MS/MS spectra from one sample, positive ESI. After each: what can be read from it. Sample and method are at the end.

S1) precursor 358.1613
84.0445 : 0.272 C4H6NO+; 86.0965 : 0.683 C5H12N+; 88.0394 : 0.328 C3H6NO2+; 116.0342 : 0.215 C4H6NO3+; 129.0658 : 0.103 C5H9N2O2+
134.0448 : 1.000 C4H8NO4+; 141.0658 : 0.096 C6H9N2O2+; 197.1284 : 0.798 C10H17N2O2+ loss of C5H7NO5; 225.1236 : 0.101 C11H17N2O3+ loss of C4H7NO4
Best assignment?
Likely formula C15H23N3O7 ([M+H]+, ion C15H24N3O7+). Retention time: 1.5 min.
Candidates, with the chance of each: CC(C)CC(NC(=O)C1CCC(=O)N1)C(=O)NC(CC(=O)O)C(=O)O as [M+H]+ (in silico), p=16% | Glu-Leu-Asp, CC(C)CC(NC(=O)C(N)CCC(=O)O)C(=O)NC(CC(=O)O)C(=O)O as [M+H-H2O]+, p=4% | none of these, p=80%

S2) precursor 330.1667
84.0445 : 0.175 C4H6NO+; 86.0965 : 0.552 C5H12N+; 88.0394 : 0.103 C3H6NO2+; 106.0499 : 1.000 C3H8NO3+; 129.0659 : 0.088 C5H9N2O2+
141.0655 : 0.095 C6H9N2O2+ loss of C8H15NO4; 141.1022 : 0.082 C7H13N2O+ loss of C7H11NO5; 171.1127 : 0.051 C8H15N2O2+ loss of C6H9NO4; 197.1284 : 0.676 C10H17N2O2+ loss of C4H7NO4; 211.1078 : 0.076 C10H15N2O3+ loss of C4H9NO3
225.1233 : 0.100 C11H17N2O3+ loss of C3H7NO3; 229.1555 : 0.090 C11H21N2O3+ loss of C3H3NO3; 312.1555 : 0.192 C14H22N3O5+ loss of H2O
Identity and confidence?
The ion is C14H24N3O6+. Likely class: Carboxylic acids and derivatives. Retention time: 1.4 min.
Candidates, with the chance of each: Glu-Leu-Ser, CC(C)CC(NC(=O)C(N)CCC(=O)O)C(=O)NC(CO)C(=O)O as [M+H-H2O]+, p=12% | CC(C)CC(NC(=O)C1CCC(=O)N1)C(=O)NC(CO)C(=O)O as [M+H]+ (in silico), p=7% | Glu-Ile-Ser, CCC(C)C(NC(=O)C(N)CCC(=O)O)C(=O)NC(CO)C(=O)O as [M+H-H2O]+, p=4% | none of these, p=77%

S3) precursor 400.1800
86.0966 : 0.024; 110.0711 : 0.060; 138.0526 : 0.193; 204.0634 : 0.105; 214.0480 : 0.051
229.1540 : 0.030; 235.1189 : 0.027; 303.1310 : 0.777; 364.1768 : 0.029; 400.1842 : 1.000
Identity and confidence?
No annotation. Retention time: 1.6 min.

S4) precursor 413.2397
98.0602 : 0.156 C5H8NO+; 116.0708 : 0.015; 118.0863 : 0.034 C5H12NO2+; 126.0551 : 0.172 C6H8NO2+; 151.0480 : 0.013
152.0317 : 0.014; 167.1177 : 0.049 C9H15N2O+; 169.0579 : 0.052; 171.1129 : 0.256 C8H15N2O2+; 173.1282 : 0.031 C8H17N2O2+
181.0966 : 0.052 C9H13N2O2+; 195.1122 : 0.128 C10H15N2O2+; 199.1076 : 0.317 C9H15N2O3+; 201.1228 : 0.046 C9H17N2O3+; 203.1022 : 0.021 C8H15N2O4+
217.1185 : 0.045 C9H17N2O4+ loss of C10H16N2O2; 219.1340 : 0.227 C9H19N2O4+ loss of C10H14N2O2; 267.1092 : 0.017 C11H15N4O4+ loss of C8H18O2; 283.1053 : 0.018; 285.1181 : 0.016
296.1598 : 0.058 C14H22N3O4+ loss of C5H11NO2; 298.1754 : 0.052 C14H24N3O4+ loss of C5H9NO2; 314.1708 : 0.143 C14H24N3O5+ loss of C5H9NO; 316.1867 : 0.412 C14H26N3O5+ loss of C5H7NO; 367.0567 : 0.035
368.1566 : 0.016; 395.2281 : 0.043 C19H31N4O5+ loss of H2O; 413.2383 : 1.000 C19H33N4O6+ (precursor)
Annotation?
Likely formula C19H32N4O6 ([M+H]+, ion C19H33N4O6+). Retention time: 1.5 min.
Candidates for C19H32N4O6 [M+H]+, with the chance of each: CC(C)C(NC(=O)C(NC(=O)C1CCCN1C(=O)C1CCCN1)C(C)O)C(=O)O (in silico), p=20% | none of these, p=80%

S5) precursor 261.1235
98.0601 : 0.139 C5H8NO+ loss of C9H9NO2; 107.0491 : 0.249 C7H7O+ hydroxybenzyl; 113.0709 : 0.039 C5H9N2O+ loss of C9H8O2; 119.0492 : 0.029 C8H7O+ loss of C6H10N2O2; 136.0757 : 0.870 C8H10NO+ tyrosine immonium
147.0441 : 0.059 C9H7O2+ loss of C5H10N2O; 154.0737 : 0.064; 155.0816 : 0.152 C7H11N2O2+ (*C1N=C(O)C2CCCN2C1=O); 188.1071 : 0.037 C12H14NO+ loss of C2H3NO2; 233.1286 : 0.105 C13H17N2O2+ loss of CO
261.1233 : 1.000 C14H17N2O3+ (precursor)
What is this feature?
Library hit: cyclo(tyrosyl-prolyl); C14H16N2O3; [M+H]+; O=C1C(Cc2ccc(O)cc2)N=C(O)C2CCCN12. Retention time: 1.5 min.

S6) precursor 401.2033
110.0712 : 0.084 C5H8N3+; 116.0707 : 0.994 C5H10NO2+; 142.0497 : 0.037; 159.0766 : 0.757 C6H11N2O3+; 187.0714 : 1.000 C7H11N2O4+
215.1392 : 0.191 C10H19N2O3+ loss of C7H10N2O4; 236.1247 : 0.036; 241.1185 : 0.648 C11H17N2O4+ loss of C6H12N2O3; 258.1452 : 0.207 C11H20N3O4+ loss of C6H9NO3; 264.1423 : 0.070
286.1393 : 0.377 C12H20N3O5+ loss of C5H9NO2; 365.1797 : 0.092; 383.1925 : 0.043 C17H27N4O6+ loss of H2O
Identity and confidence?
Likely formula C17H28N4O7 ([M+H]+, ion C17H29N4O7+). Likely class: Carboxylic acids and derivatives. Retention time: 1.4 min.

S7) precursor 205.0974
118.0651 : 0.090 C8H8N+ loss of C3H5NO2; 132.0808 : 0.043 C9H10N+ loss of C2H3NO2; 144.0808 : 0.118 C10H10N+ loss of CH3NO2; 146.0601 : 0.719 C9H8NO+ loss of C2H5NO; 159.0918 : 0.077 C10H11N2+ loss of CH2O2
170.0602 : 0.039 C11H8NO+ loss of H2O + NH3; 188.0706 : 1.000 C11H10NO2+ loss of NH3
What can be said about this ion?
Tryptophan, C11H12N2O2, [M+H]+, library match (level 2). SMILES c1(CC(N)C(=O)O)c[nH]c2ccccc12 Ambiguous: O=C(O)CNCc1c[nH]c2ccccc12 fits too. Retention time: 1.2 min.

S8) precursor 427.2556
86.0965 : 0.332 C5H12N+; 98.0601 : 0.191 C5H8NO+; 126.0550 : 0.198 C6H8NO2+; 167.1180 : 0.062 C9H15N2O+; 183.1492 : 0.657 C10H19N2O+
195.1127 : 0.103 C10H15N2O2+; 211.1442 : 0.441 C11H19N2O2+; 215.1392 : 0.075 C10H19N2O3+; 217.1185 : 0.066 C9H17N2O4+; 229.1547 : 0.039 C11H21N2O3+ loss of C9H14N2O3
233.1498 : 0.094 C10H21N2O4+ loss of C10H14N2O2; 308.1966 : 0.122 C16H26N3O3+ loss of C4H9NO3; 312.1917 : 0.110 C15H26N3O4+ loss of C5H9NO2; 314.1708 : 0.066 C14H24N3O5+ loss of C6H11NO; 326.2074 : 0.067 C16H28N3O4+ loss of C4H7NO2
330.2022 : 0.274 C15H28N3O5+ loss of C5H7NO; 365.2540 : 0.023; 409.2440 : 0.032 C20H33N4O5+ loss of H2O; 427.2552 : 1.000 C20H35N4O6+ (precursor)
Best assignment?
Likely formula C20H34N4O6 ([M+H]+, ion C20H35N4O6+). Retention time: 1.4 min.
Candidates for C20H34N4O6 [M+H]+, with the chance of each: CC(C)CC(NC(=O)C1CCCN1C(=O)C1CCCN1)C(=O)NC(C(=O)O)C(C)O (in silico), p=10% | CCC(C)C(NC(=O)C1CCCN1C(=O)C1CCCN1)C(=O)NC(C(=O)O)C(C)O (in silico), p=6% | none of these, p=84%

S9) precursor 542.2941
84.0447 : 0.038; 86.0966 : 0.098 C5H12N+; 130.0497 : 0.068 C5H8NO3+; 147.0764 : 0.254 C5H11N2O3+; 158.0925 : 0.039
168.0768 : 0.121 C7H10N3O2+; 186.0876 : 0.090 C7H12N3O3+; 227.1030 : 0.054; 236.1393 : 0.042 C12H18N3O2+; 244.1293 : 1.000
282.1458 : 0.103; 299.1720 : 0.108 C13H23N4O4+; 524.2814 : 0.035
What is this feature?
Likely formula C23H39N7O8 ([M+H]+, ion C23H40N7O8+). Retention time: 1.6 min.
Candidates for C23H39N7O8 [M+H]+, with the chance of each: CC(C)CC(NC(=O)CNC(=O)C(N)CCC(N)=O)C(=O)N1CCCC1C(=O)NC(CCC(N)=O)C(=O)O (in silico), p=10% | CCC(C)C(NC(=O)CNC(=O)C(N)CCC(N)=O)C(=O)N1CCCC1C(=O)NC(CCC(N)=O)C(=O)O (in silico), p=3% | none of these, p=87%

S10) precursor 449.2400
75.9679 : 0.018; 86.0965 : 0.024 C5H12N+; 104.0529 : 0.134; 116.0707 : 0.031 C5H10NO2+; 122.9282 : 0.021
138.0526 : 0.034 C5H9NNaO2+; 185.0921 : 0.030 C8H13N2O3+; 235.1061 : 0.043 C10H16N2NaO3+; 247.1105 : 0.028; 251.1362 : 0.027
302.1841 : 0.121 C15H25N3NaO2+ loss of C5H9NO4; 330.1790 : 0.098 C16H25N3NaO3+ loss of C4H9NO3; 348.1903 : 0.203; 387.2354 : 0.198 C19H32N4NaO3+ loss of CH2O3; 449.2377 : 1.000 C20H34N4NaO6+ (precursor)
Which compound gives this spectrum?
Likely formula C20H34N4O6 ([M+Na]+, ion C20H34N4NaO6+). Likely class: Polypeptides. Retention time: 1.4 min.

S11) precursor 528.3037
86.0965 : 0.144 C5H12N+; 153.1021 : 0.040; 171.1128 : 0.148 C8H15N2O2+; 181.0971 : 0.053 C9H13N2O2+; 183.1492 : 0.893 C10H19N2O+
199.1077 : 0.214 C9H15N2O3+; 211.1442 : 0.584 C11H19N2O2+; 215.1392 : 0.158 C10H19N2O3+; 217.1185 : 1.000 C9H17N2O4+; 257.1132 : 0.054 C11H17N2O5+
268.1657 : 0.104 C13H22N3O3+; 294.1814 : 0.055 C15H24N3O3+; 300.1552 : 0.081 C13H22N3O5+; 312.1913 : 0.681 C15H26N3O4+; 318.1657 : 0.437 C13H24N3O6+
510.2909 : 0.075 C24H40N5O7+ loss of H2O; 528.3024 : 0.279 C24H42N5O8+ (precursor)
What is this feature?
Likely formula C24H41N5O8 ([M+H]+, ion C24H42N5O8+). Likely class: Polypeptides. Retention time: 1.5 min.
Candidates for C24H41N5O8 [M+H]+, with the chance of each: CC(C)CC(NC(=O)C1CCCN1)C(=O)NC(C(=O)N1CCCC1C(=O)NC(C(=O)O)C(C)O)C(C)O (in silico), p=13% | CCC(C)C(NC(=O)C1CCCN1)C(=O)NC(C(=O)N1CCCC1C(=O)NC(C(=O)O)C(C)O)C(C)O (in silico), p=5% | none of these, p=82%

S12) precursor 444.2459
86.0967 : 0.037; 130.0499 : 0.098 C5H8NO3+; 147.0764 : 0.350 C5H11N2O3+; 173.1288 : 0.108 C8H17N2O2+; 227.1025 : 0.083 C10H15N2O4+
244.1292 : 1.000 C10H18N3O4+
Best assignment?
Likely formula C19H33N5O7 ([M+H]+, ion C19H34N5O7+). Retention time: 1.4 min.
Candidates for C19H33N5O7 [M+H]+, with the chance of each: CCC(C)C(NC(=O)C(N)CO)C(=O)N1CCCC1C(=O)NC(CCC(N)=O)C(=O)O (in silico), p=13% | CC(C)CC(NC(=O)C(N)CO)C(=O)N1CCCC1C(=O)NC(CCC(N)=O)C(=O)O (in silico), p=6% | none of these, p=81%

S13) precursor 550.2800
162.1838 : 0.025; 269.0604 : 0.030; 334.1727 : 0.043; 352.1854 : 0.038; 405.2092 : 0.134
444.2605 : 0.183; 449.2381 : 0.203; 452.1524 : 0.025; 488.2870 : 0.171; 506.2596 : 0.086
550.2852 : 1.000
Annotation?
No confident match or formula. Retention time: 1.6 min.

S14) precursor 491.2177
101.0230 : 0.057 C4H5O3+; 154.0499 : 0.033; 164.0347 : 0.051 C8H6NO3+; 171.0764 : 0.104 C7H11N2O3+; 182.0449 : 0.401 C8H8NO4+
183.1490 : 0.054 C10H19N2O+; 229.1549 : 1.000 C11H21N2O3+; 246.0441 : 0.053 C9H12NO5S+; 263.0698 : 0.117
Which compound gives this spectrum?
The ion is C20H35N4O8S+. Retention time: 1.5 min.

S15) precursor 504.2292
83.0604 : 0.054 C4H7N2+; 84.0445 : 0.345 C4H6NO+; 86.0966 : 0.225 C5H12N+; 87.0554 : 0.103 C3H7N2O+; 116.0707 : 0.075 C5H10NO2+
129.0658 : 0.387 C5H9N2O2+; 132.1018 : 0.234 C6H14NO2+; 133.0608 : 1.000 C4H9N2O3+; 147.0764 : 0.078 C5H11N2O3+; 171.0765 : 0.093 C7H11N2O3+
182.0445 : 0.060 C8H8NO4+; 197.1285 : 0.275 C10H17N2O2+; 198.0875 : 0.190 C8H12N3O3+; 216.0982 : 0.139 C8H14N3O4+; 226.0831 : 0.173 C9H12N3O4+
227.0656 : 0.034; 229.1551 : 0.072 C11H21N2O3+; 241.0822 : 0.091 C10H13N2O5+; 243.1340 : 0.605 C11H19N2O4+; 244.0929 : 0.775 C9H14N3O5+
258.1089 : 0.053 C10H16N3O5+; 261.1462 : 0.117 C14H19N3O2+•; 310.1022 : 0.077 C13H16N3O6+ loss of C7H18N2O4; 355.1243 : 0.056 C14H19N4O7+ loss of C6H15NO3; 356.1096 : 0.094 C14H18N3O8+ loss of C6H16N2O2
373.1354 : 0.196 C14H21N4O8+ loss of C6H13NO2
Identity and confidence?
Likely formula C20H33N5O10 ([M+H]+, ion C20H34N5O10+). Retention time: 1.4 min.

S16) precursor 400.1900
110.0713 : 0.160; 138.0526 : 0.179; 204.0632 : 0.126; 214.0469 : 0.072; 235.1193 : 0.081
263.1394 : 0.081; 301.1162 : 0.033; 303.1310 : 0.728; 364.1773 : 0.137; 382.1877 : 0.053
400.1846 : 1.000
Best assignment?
Unknown. Retention time: 1.5 min.

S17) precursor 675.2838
116.0705 : 0.036; 148.0601 : 0.063 C5H10NO4+; 157.0972 : 0.219 C7H13N2O2+; 181.0609 : 0.043 C8H9N2O3+; 185.0922 : 0.335 C8H13N2O3+
199.0714 : 0.074 C8H11N2O4+; 217.0811 : 0.078 C8H13N2O5+; 227.0661 : 0.081 C9H11N2O5+; 235.0923 : 0.235 C8H15N2O6+; 245.0767 : 0.157 C9H13N2O6+
314.1338 : 0.058 C13H20N3O6+; 332.1452 : 1.000; 431.2140 : 0.034
Identity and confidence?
Likely formula C27H42N6O14 ([M+H]+, ion C27H43N6O14+). Likely class: Polypeptides. Retention time: 1.3 min.

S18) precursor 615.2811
84.0446 : 0.035; 84.0809 : 0.130 C5H10N+; 129.1023 : 0.256 C6H13N2O+; 133.0319 : 0.036; 150.0586 : 0.188 C5H12NO2S+
181.0977 : 0.062 C9H13N2O2+; 195.1127 : 0.065 C10H15N2O2+; 205.0973 : 0.053 C11H13N2O2+; 209.0927 : 0.067 C10H13N2O3+; 222.1240 : 0.153 C11H16N3O2+
240.1345 : 0.123 C11H18N3O3+; 247.1111 : 1.000; 286.1396 : 0.039; 351.1671 : 0.099 C16H23N4O5+; 369.1775 : 0.126 C16H25N4O6+
615.2817 : 0.296 C26H43N6O9S+ (precursor)
What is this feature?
Likely formula C26H42N6O9S ([M+H]+, ion C26H43N6O9S+). Likely class: Polypeptides. Retention time: 1.5 min.
Candidates for C26H42N6O9S [M+H]+, with the chance of each: CSCCC(NC(=O)C1CCCN1C(=O)C(CCC(=O)O)NC(=O)C(CCCCN)NC(=O)C1CCC(=O)N1)C(=O)O (in silico), p=23% | none of these, p=77%

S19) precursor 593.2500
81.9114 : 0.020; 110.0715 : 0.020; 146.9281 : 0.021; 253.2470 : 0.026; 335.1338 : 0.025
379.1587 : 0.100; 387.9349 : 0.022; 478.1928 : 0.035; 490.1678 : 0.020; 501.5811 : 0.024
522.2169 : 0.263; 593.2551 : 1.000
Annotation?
No annotation. Retention time: 1.5 min.

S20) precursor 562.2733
84.0446 : 0.227 C4H6NO+; 86.0965 : 1.000 C5H12N+; 102.0551 : 0.328 C4H8NO2+; 106.0495 : 0.079 C3H8NO3+; 130.0496 : 0.086 C5H8NO3+
140.1433 : 0.078 C9H18N+; 169.0962 : 0.088; 199.0715 : 0.098 C8H11N2O4+; 200.0544 : 0.058; 201.1241 : 0.087 C9H17N2O3+
215.1027 : 0.643 C9H15N2O4+; 217.0822 : 0.537 C8H13N2O5+; 219.1347 : 0.321 C9H19N2O4+; 228.0509 : 0.084; 229.1190 : 0.070 C10H17N2O4+
245.0767 : 0.988 C9H13N2O6+; 298.1390 : 0.088 C13H20N3O5+; 312.1545 : 0.125 C14H22N3O5+; 313.1394 : 0.110 C14H21N2O6+; 316.1499 : 0.321 C13H22N3O6+
326.1337 : 0.125 C14H20N3O6+; 330.1648 : 0.089 C14H24N3O6+; 344.1440 : 0.530 C14H22N3O7+; 358.1615 : 0.694 C15H24N3O7+; 411.2246 : 0.228
429.2353 : 0.286; 457.2281 : 0.395 C20H33N4O8+ loss of C3H7NO3; 562.2741 : 0.659 C23H40N5O11+ (precursor)
Identity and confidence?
Likely formula C23H39N5O11 ([M+H]+, ion C23H40N5O11+). Retention time: 1.2 min.

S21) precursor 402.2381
86.0965 : 0.917 C5H12N+; 87.0552 : 0.103 C3H7N2O+; 116.0709 : 0.094 C5H10NO2+; 129.1021 : 0.183 C6H13N2O+; 133.0608 : 1.000 C4H9N2O3+
143.1180 : 0.102 C7H15N2O+; 157.0978 : 0.110 C7H13N2O2+; 159.0767 : 0.090 C6H11N2O3+; 171.1127 : 0.377 C8H15N2O2+; 187.0710 : 0.055 C7H11N2O4+
215.1029 : 0.093 C9H15N2O4+ loss of C8H17N3O2; 225.1605 : 0.180 C12H21N2O2+ loss of C5H11N3O4; 232.1297 : 0.219 C9H18N3O4+ loss of C8H14N2O2; 241.1188 : 0.034; 242.1205 : 0.058
246.1448 : 0.032; 270.1808 : 0.277 C13H24N3O3+ loss of C4H8N2O3; 287.1421 : 0.033; 289.1502 : 0.097 C11H21N4O5+ loss of C6H11NO; 385.2078 : 0.034
402.2341 : 0.126 C17H32N5O6+ (precursor)
Annotation?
Likely formula C17H31N5O6 ([M+H]+, ion C17H32N5O6+). Retention time: 1.2 min.
Candidates for C17H31N5O6 [M+H]+, with the chance of each: CCC(C)C(N)C(=O)NCC(=O)NC(C(=O)NC(CC(N)=O)C(=O)O)C(C)C (in silico), p=7% | CC(C)CC(N)C(=O)NCC(=O)NC(C(=O)NC(CC(N)=O)C(=O)O)C(C)C (in silico), p=5% | none of these, p=88%

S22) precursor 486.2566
84.0446 : 0.161 C4H6NO+; 102.0550 : 0.093 C4H8NO2+; 129.0658 : 0.236 C5H9N2O2+; 147.0765 : 0.057 C5H11N2O3+; 183.1492 : 0.049 C10H19N2O+
223.0714 : 0.034; 229.1548 : 1.000 C11H21N2O3+; 240.0981 : 0.101 C10H14N3O4+; 241.0820 : 0.037; 258.1084 : 0.068 C10H16N3O5+
Which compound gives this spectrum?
The ion is C21H36N5O8+. Retention time: 1.4 min.

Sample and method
Listed for the study as a whole: Pseudomonas, Bacillus
Acquired on: Q Exactive
Study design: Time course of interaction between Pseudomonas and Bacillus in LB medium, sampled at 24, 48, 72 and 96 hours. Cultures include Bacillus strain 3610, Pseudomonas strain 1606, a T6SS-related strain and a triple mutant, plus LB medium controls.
Time: 48 hours
Data set: Pseud Bac timecourse
